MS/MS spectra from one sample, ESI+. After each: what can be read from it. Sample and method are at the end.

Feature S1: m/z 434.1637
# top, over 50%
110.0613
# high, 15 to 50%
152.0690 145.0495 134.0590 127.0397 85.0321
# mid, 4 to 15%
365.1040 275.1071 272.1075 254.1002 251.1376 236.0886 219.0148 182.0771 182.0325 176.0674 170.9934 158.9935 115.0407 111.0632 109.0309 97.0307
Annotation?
C18H28NO11+; most likely C18H27NO11 as [M+H]+. No structure assigned. It comes off at 30 s.
Peak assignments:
110.0613 C6H8NO+
127.0397 C6H7O3+
134.0590 C8H8NO+
145.0495 C6H9O4+
152.0690 C8H10NO2+
158.9935 C5H3O6+
254.1002 C12H16NO5+
365.1040 C14H21O11+

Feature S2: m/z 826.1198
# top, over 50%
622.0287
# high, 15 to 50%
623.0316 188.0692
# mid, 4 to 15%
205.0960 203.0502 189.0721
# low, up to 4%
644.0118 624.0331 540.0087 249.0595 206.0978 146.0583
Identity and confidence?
Not annotated. It comes off at 84 s.

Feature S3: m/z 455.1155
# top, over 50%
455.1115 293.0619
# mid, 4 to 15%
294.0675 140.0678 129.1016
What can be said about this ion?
C18H24NaO12+; most likely C18H24O12 as [M+Na]+. No structure assigned. It comes off at 92 s.
Structure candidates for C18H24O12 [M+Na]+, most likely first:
Griselinoside, COC(=O)C1=COC(OC2OC(CO)C(O)C(O)C2O)C2C(C(=O)OC)CC(=O)C12 (16%)
Asperulosidic acid, CC(=O)OCC1=CC(O)C2C(C(=O)O)=COC(OC3OC(CO)C(O)C(O)C3O)C12 (8%)
not listed (76%)
Peak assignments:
293.0619 C12H14NaO7+
455.1115 precursor

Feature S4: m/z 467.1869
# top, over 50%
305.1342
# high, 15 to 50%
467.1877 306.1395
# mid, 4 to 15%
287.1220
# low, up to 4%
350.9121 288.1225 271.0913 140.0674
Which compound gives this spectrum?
C21H32NaO10+; most likely C21H32O10 as [M+Na]+. No structure assigned. It comes off at 171 s.
Peak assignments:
287.1220 C15H20NaO4+
305.1342 C15H22NaO5+
467.1877 precursor

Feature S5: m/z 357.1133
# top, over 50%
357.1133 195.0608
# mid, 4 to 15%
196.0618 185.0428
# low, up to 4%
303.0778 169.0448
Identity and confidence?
C14H22NaO9+; most likely C14H22O9 as [M+Na]+. No structure assigned. It comes off at 181 s.
Peak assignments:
195.0608 C8H12NaO4+
357.1133 precursor

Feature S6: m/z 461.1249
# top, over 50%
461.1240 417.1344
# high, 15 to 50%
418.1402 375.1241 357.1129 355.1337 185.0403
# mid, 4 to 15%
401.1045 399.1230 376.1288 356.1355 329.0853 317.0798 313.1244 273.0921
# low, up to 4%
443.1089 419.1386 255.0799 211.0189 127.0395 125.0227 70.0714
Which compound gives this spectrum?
C17H26NaO13+; most likely C17H26O13 as [M+Na]+. No structure assigned. It comes off at 193 s.
Peak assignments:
185.0403 C6H10NaO5+
255.0799 C10H16NaO6+
273.0921 C10H18NaO7+
317.0798 C11H18NaO9+
355.1337 C15H24NaO8+
375.1241 C14H24NaO10+
399.1230 C16H24NaO10+
401.1045 C15H22NaO11+
417.1344 C16H26NaO11+
461.1240 precursor

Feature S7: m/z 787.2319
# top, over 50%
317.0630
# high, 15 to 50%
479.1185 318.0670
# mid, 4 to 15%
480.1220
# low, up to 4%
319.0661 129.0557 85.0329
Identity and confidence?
Ion formula C34H43O21+; adduct and structure open. Likely class: Flavonoids. It comes off at 213 s.
Structure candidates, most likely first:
COc1cc(-c2oc3cc(OC4OC(COC5OC(C)C(O)C(O)C5O)C(O)C(O)C4O)cc(O)c3c(=O)c2OC2OC(CO)C(O)C(O)C2O)ccc1O as [M+H]+ (12%)
COc1cc(-c2oc3cc(OC4OC(CO)C(O)C(O)C4O)cc(O)c3c(=O)c2OC2OC(COC3OC(C)C(O)C(O)C3O)C(O)C(O)C2O)ccc1O as [M+H]+ (8%)
COc1ccc(-c2oc3cc(OC4OC(CO)C(O)C(O)C4O)cc(O)c3c(=O)c2OC2OC(COC3OC(C)C(O)C(O)C3O)C(O)C(O)C2O)cc1O as [M+H]+ (7%)
COc1cc(-c2[o+]c3cc(O)cc(OC4OC(CO)C(O)C(O)C4O)c3cc2OC2OC(COC3OC(C)C(O)C(O)C3O)C(O)C(O)C2O)cc(O)c1O as [M]+ (7%)
not listed (66%)
Peak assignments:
317.0630 C16H13O7+

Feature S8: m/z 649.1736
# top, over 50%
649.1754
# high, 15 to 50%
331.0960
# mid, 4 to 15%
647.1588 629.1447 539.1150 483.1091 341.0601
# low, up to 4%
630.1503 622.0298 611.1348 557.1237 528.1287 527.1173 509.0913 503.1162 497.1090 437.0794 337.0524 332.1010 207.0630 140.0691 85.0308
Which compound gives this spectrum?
C28H34NaO16+; most likely C28H34O16 as [M+Na]+. No structure assigned. Likely class: Flavonoids. It comes off at 215 s.
Peak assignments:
437.0794 C21H18NaO9+
649.1754 precursor

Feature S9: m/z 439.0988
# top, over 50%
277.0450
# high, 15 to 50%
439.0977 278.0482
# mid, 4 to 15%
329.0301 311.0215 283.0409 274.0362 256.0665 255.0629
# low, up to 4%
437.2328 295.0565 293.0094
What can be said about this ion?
C21H20NaO9+; most likely C21H20O9 as [M+Na]+. No structure assigned. It comes off at 221 s.
Structure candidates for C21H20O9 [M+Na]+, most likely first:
Daidzin, O=c1c(-c2ccc(O)cc2)coc2cc(OC3OC(CO)C(O)C(O)C3O)ccc12 (30%)
not listed (70%)
Peak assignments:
277.0450 C15H10NaO4+
329.0301 C16H9O8+
439.0977 precursor

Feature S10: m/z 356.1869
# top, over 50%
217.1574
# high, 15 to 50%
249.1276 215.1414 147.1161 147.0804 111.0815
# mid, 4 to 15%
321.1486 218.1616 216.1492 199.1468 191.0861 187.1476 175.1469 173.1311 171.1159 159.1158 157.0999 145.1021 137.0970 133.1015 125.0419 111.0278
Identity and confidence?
Ion formula C18H30NO4S+; adduct and structure open. It comes off at 228 s.
Peak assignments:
111.0815 C7H11O+
125.0419 C7H9S+
133.1015 C10H13+
137.0970 C9H13O+
147.0804 C10H11O+
147.1161 C11H15+
157.0999 C12H13+
159.1158 C12H15+
171.1159 C13H15+
173.1311 C13H17+
175.1469 C13H19+
187.1476 C14H19+
199.1468 C15H19+
215.1414 C15H19O+
217.1574 C15H21O+
249.1276 C15H21OS+
321.1486 C18H25O3S+

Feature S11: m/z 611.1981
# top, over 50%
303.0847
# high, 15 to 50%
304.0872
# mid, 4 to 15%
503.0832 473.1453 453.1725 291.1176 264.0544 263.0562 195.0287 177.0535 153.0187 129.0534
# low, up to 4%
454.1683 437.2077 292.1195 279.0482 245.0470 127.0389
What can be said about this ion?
C28H34O15, [M+H]+: Neohesperidin or an isomer (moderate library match). c1cc(OC)c(O)cc1C1CC(=O)c2c(O)cc(OC3OC(CO)C(O)C(O)C3OC3OC(C)C(O)C(O)C3O)cc2O1 Could also be 7-[(2-O-alpha-L-Rhamnopyranosyl-beta-D-glucopyranosyl)oxy]-4',5-dihydroxy-3'-methoxyflavanone (COc1cc(C2CC(=O)c3c(O)cc(OC4OC(CO)C(O)C(O)C4OC4OC(C)C(O)C(O)C4O)cc3O2)ccc1O). Belongs to Phenylpropanoids and polyketides > Flavonoids. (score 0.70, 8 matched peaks). It comes off at 229 s.
Peak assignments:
129.0534 C6H9O3+
153.0187 C7H5O4+
177.0535 C10H9O3+
195.0287 C9H7O5+
245.0470 C6H13O10+
263.0562 C13H11O6+
303.0847 C16H15O6+

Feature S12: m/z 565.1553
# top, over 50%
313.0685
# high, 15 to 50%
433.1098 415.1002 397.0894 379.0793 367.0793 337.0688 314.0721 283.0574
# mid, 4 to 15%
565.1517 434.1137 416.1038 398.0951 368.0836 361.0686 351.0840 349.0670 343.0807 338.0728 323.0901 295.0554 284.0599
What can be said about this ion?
C26H29O14+; most likely C26H28O14 as [M+H]+. No structure assigned. It comes off at 232 s.
Structure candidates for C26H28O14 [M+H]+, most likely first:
O=c1cc(-c2ccc(O)cc2)oc2c(C3OC(CO)C(O)C(O)C3OC3OCC(O)C(O)C3O)c(O)cc(O)c12 (34%)
Isovitexin 2''-O-arabinoside, O=c1cc(-c2ccc(O)cc2)oc2cc(O)c(C3OC(CO)C(O)C(O)C3OC3OCC(O)C(O)C3O)c(O)c12 (13%)
not listed (53%)
Peak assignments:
283.0574 C16H11O5+
313.0685 C17H13O6+
323.0901 C19H15O5+
337.0688 C19H13O6+
343.0807 C18H15O7+
351.0840 C20H15O6+
367.0793 C20H15O7+
397.0894 C21H17O8+
415.1002 C21H19O9+
433.1098 C21H21O10+
565.1517 precursor

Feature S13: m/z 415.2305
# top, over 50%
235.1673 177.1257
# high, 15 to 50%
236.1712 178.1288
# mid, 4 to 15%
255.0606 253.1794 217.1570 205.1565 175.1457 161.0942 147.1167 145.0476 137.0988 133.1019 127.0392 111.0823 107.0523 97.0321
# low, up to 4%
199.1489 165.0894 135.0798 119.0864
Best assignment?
C21H35O8+; most likely C21H34O8 as [M+H]+. No structure assigned. Likely class: Prenol lipids. It comes off at 232 s.
Peak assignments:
127.0392 C6H7O3+
133.1019 C10H13+
145.0476 C6H9O4+
147.1167 C11H15+
161.0942 C11H13O+
175.1457 C13H19+
177.1257 C12H17O+
205.1565 C14H21O+
217.1570 C15H21O+
235.1673 C15H23O2+
253.1794 C15H25O3+

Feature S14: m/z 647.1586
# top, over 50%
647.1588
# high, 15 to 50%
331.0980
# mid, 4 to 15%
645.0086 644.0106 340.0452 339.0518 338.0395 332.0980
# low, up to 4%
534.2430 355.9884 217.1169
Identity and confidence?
isorhamnetin-3-O-rutinoside, COc1cc(-c2oc3cc(O)cc(O)c3c(=O)c2OC2OC(COC3OC(C)C(O)C(O)C3O)C(O)C(O)C2O)ccc1O or a close isomer (C28H32O16, [M+Na]+). Likely class: Flavonoids. It comes off at 249 s.
Structure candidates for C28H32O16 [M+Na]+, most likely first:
Tamarixetin 3-robinobioside, COc1ccc(-c2oc3cc(O)cc(O)c3c(=O)c2OC2OC(COC3OC(C)C(O)C(O)C3O)C(O)C(O)C2O)cc1O (9%)
isorhamnetin-3-O-rutinoside, COc1cc(-c2oc3cc(O)cc(O)c3c(=O)c2OC2OC(COC3OC(C)C(O)C(O)C3O)C(O)C(O)C2O)ccc1O (9%)
Isorhamnetin 3-O-neohesperidoside, COc1cc(-c2oc3cc(O)cc(O)c3c(=O)c2OC2OC(CO)C(O)C(O)C2OC2OC(C)C(O)C(O)C2O)ccc1O (8%)
COc1cc(-c2oc3cc(O)cc(O)c3c(=O)c2OC2OC(CO)C(OC3OC(C)C(O)C(O)C3O)C(O)C2O)ccc1O (4%)
7-O-Methylrutin, COc1cc(O)c2c(=O)c(OC3OC(COC4OC(C)C(O)C(O)C4O)C(O)C(O)C3O)c(-c3ccc(O)c(O)c3)oc2c1 (3%)
not listed (67%)
Peak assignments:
217.1169 C12H18NaO2+
647.1588 precursor

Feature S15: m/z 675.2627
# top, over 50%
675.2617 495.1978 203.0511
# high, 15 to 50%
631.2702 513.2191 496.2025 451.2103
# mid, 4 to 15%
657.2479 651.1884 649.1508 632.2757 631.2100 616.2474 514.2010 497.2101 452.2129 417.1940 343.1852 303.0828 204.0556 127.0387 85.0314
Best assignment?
C32H44NaO14+; most likely C32H44O14 as [M+Na]+. No structure assigned. It comes off at 252 s.
Peak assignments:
127.0387 C6H7O3+
203.0511 C6H12NaO6+
495.1978 C26H32NaO8+
631.2702 C31H44NaO12+
657.2479 C32H42NaO13+
675.2617 precursor

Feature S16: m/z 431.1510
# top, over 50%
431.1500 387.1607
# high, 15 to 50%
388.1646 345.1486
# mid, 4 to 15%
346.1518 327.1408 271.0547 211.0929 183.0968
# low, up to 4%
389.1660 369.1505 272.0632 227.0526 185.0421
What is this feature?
C17H28NaO11+; most likely C17H28O11 as [M+Na]+. No structure assigned. It comes off at 256 s.
Peak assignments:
183.0968 C8H16NaO3+
211.0929 C9H16NaO4+
345.1486 C14H26NaO8+
387.1607 C16H28NaO9+
431.1500 precursor

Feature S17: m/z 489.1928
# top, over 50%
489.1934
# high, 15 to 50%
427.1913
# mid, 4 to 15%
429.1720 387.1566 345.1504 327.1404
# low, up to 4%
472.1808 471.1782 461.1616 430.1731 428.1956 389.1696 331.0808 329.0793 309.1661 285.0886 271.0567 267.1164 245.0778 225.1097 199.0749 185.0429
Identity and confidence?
C20H34NaO12+; most likely C20H34O12 as [M+Na]+. No structure assigned. Likely class: Saccharolipids. It comes off at 262 s.
Peak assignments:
327.1404 C14H24NaO7+
329.0793 C12H18NaO9+
387.1566 C16H28NaO9+
427.1913 C19H32NaO9+
429.1720 C18H30NaO10+
471.1782 C20H32NaO11+
489.1934 precursor

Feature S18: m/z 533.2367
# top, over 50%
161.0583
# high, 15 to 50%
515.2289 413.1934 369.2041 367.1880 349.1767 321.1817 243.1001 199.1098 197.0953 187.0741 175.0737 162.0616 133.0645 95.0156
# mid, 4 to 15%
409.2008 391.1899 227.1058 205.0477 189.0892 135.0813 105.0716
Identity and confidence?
C28H37O10+; most likely C28H36O10 as [M+H]+. No structure assigned. It comes off at 265 s.
Structure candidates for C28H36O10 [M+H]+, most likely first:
Nomilinic acid, CC(=O)OC(CC(=O)O)C1(C)C(C(C)(C)O)CC(=O)C2(C)C1CCC1(C)C(c3ccoc3)OC(=O)C3OC312 (48%)
CC(=O)OC(C)(C)C1C(=O)CC2(C)C(CCC3(C)C(c4ccoc4)OC(=O)C4OC432)C1(C)C(O)CC(=O)O (6%)
CC(=O)OC1CC2C(C)(C)OC(=O)CC(O)C2(C)C2C(O)CC3(C)C(c4ccoc4)OC(=O)C4OC43C12C (5%)
not listed (41%)
Peak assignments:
133.0645 C9H9O+
135.0813 C9H11O+
161.0583 C10H9O2+
175.0737 C11H11O2+
187.0741 C12H11O2+
189.0892 C12H13O2+
197.0953 C14H13O+
199.1098 C14H15O+
205.0477 C11H9O4+
227.1058 C15H15O2+
243.1001 C15H15O3+
321.1817 C22H25O2+
349.1767 C23H25O3+
367.1880 C23H27O4+
369.2041 C23H29O4+
391.1899 C25H27O4+
413.1934 C24H29O6+
515.2289 C28H35O9+

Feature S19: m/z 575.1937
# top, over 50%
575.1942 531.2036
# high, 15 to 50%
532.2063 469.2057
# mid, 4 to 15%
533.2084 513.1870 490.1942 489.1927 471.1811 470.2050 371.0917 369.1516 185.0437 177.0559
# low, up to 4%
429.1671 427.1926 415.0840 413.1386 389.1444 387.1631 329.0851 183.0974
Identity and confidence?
C23H36NaO15+; most likely C23H36O15 as [M+Na]+. No structure assigned. It comes off at 272 s.
Peak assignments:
177.0559 C10H9O3+
183.0974 C8H16NaO3+
185.0437 C8H9O5+
429.1671 C18H30NaO10+
469.2057 C21H34NaO10+
489.1927 C20H34NaO12+
513.1870 C22H34NaO12+
531.2036 C22H36NaO13+
575.1942 precursor

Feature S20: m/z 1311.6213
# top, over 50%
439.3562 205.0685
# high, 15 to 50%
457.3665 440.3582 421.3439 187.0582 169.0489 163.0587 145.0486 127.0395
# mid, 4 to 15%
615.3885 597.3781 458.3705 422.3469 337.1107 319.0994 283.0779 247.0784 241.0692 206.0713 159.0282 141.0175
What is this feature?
Ion formula C61H99O30+; adduct and structure open. Likely class: Organooxygen compounds. It comes off at 279 s.
Peak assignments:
127.0395 C6H7O3+
141.0175 C6H5O4+
145.0486 C6H9O4+
159.0282 C6H7O5+
163.0587 C6H11O5+
169.0489 C8H9O4+
187.0582 C8H11O5+
205.0685 C8H13O6+
241.0692 C11H13O6+
247.0784 C10H15O7+
283.0779 C13H15O7+
319.0994 C13H19O9+
337.1107 C13H21O10+
421.3439 C30H45O+
439.3562 C30H47O2+
457.3665 C30H49O3+

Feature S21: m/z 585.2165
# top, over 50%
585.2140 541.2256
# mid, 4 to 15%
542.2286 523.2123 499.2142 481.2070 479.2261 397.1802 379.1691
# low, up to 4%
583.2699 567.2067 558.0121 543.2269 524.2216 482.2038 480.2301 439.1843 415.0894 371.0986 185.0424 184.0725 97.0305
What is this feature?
C25H38NaO14+; most likely C25H38O14 as [M+Na]+. No structure assigned. It comes off at 285 s.
Peak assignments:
379.1691 C18H28NaO7+
479.2261 C23H36NaO9+
499.2142 C22H36NaO11+
523.2123 C24H36NaO11+
541.2256 C24H38NaO12+
585.2140 precursor

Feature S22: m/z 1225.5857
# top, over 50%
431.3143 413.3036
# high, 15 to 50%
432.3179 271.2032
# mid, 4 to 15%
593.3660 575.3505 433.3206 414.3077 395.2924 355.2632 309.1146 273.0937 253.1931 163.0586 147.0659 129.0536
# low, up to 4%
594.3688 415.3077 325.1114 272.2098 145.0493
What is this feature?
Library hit: CC1OC(OC2C(CO)OC(OC3CCC4(C)C(=CCC5C4CCC4(C)C5CC5OC6(CCC(C)(COC7OC(CO)C(O)C(O)C7O)O6)C(C)C54)C3)C(OC3OC(CO)C(O)C(OC4OC(CO)C(O)C(O)C4O)C3O)C2O)C(O)C(O)C1O; C57H92O28; [M+H]+. Regioisomers cannot be ruled out by MS2. Compound class: Lipids and lipid-like molecules / Steroids and steroid derivatives. It comes off at 299 s.
Peak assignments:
129.0536 C6H9O3+
145.0493 C6H9O4+
147.0659 C6H11O4+
163.0586 C6H11O5+
253.1931 C19H25+
271.2032 C19H27O+
273.0937 C12H17O7+
325.1114 C12H21O10+
355.2632 C24H35O2+
395.2924 C27H39O2+
413.3036 C27H41O3+
431.3143 C27H43O4+

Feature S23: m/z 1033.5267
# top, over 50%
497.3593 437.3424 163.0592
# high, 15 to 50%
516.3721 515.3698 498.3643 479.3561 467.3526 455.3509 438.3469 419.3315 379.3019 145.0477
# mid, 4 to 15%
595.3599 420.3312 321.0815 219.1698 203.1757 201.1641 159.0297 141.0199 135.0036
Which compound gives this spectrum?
C50H81O22+; most likely C50H80O22 as [M+H]+. No structure assigned. Likely class: Prenol lipids. It comes off at 311 s.
Peak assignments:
145.0477 C6H9O4+
159.0297 C6H7O5+
163.0592 C6H11O5+
201.1641 C15H21+
321.0815 C12H17O10+
455.3509 C30H47O3+
479.3561 C25H51O8+
497.3593 C32H49O4+

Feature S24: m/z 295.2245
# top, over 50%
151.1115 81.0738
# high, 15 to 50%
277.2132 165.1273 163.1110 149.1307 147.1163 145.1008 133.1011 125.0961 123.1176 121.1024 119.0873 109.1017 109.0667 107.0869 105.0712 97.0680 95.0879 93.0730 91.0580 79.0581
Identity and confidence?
Ion formula C18H31O3+; adduct and structure open. It comes off at 320 s.
Peak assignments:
105.0712 C8H9+
107.0869 C8H11+
109.1017 C8H13+
121.1024 C9H13+
123.1176 C9H15+
125.0961 C8H13O+
133.1011 C10H13+
145.1008 C11H13+
147.1163 C11H15+
149.1307 C11H17+
151.1115 C10H15O+
163.1110 C11H15O+
165.1273 C11H17O+
277.2132 C18H29O2+

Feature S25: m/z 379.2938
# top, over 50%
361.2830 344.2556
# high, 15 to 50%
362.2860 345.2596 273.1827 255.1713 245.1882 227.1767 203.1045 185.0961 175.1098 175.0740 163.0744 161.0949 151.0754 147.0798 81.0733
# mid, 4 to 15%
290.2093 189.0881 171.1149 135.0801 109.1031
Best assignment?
Ion formula probably C22H39N2O3+. It comes off at 328 s.
Peak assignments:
135.0801 C9H11O+
147.0798 C10H11O+
151.0754 C9H11O2+
161.0949 C11H13O+
163.0744 C10H11O2+
171.1149 C13H15+
175.0740 C11H11O2+
175.1098 C12H15O+
185.0961 C13H13O+
189.0881 C12H13O2+
203.1045 C13H15O2+
227.1767 C12H23N2O2+
245.1882 C17H25O+
255.1713 C13H23N2O3+
290.2093 C18H28NO2+
344.2556 C22H34NO2+
361.2830 C22H37N2O2+

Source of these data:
Source given for the study: food metagenome
Instrument: maXis
Preparation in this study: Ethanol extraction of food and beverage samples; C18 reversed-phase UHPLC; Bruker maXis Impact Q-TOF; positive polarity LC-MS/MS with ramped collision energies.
Extract: ethanol
Material: food and beverage
Method: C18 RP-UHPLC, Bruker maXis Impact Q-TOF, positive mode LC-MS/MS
Project: Global Foodomics dataset 3500
Accession: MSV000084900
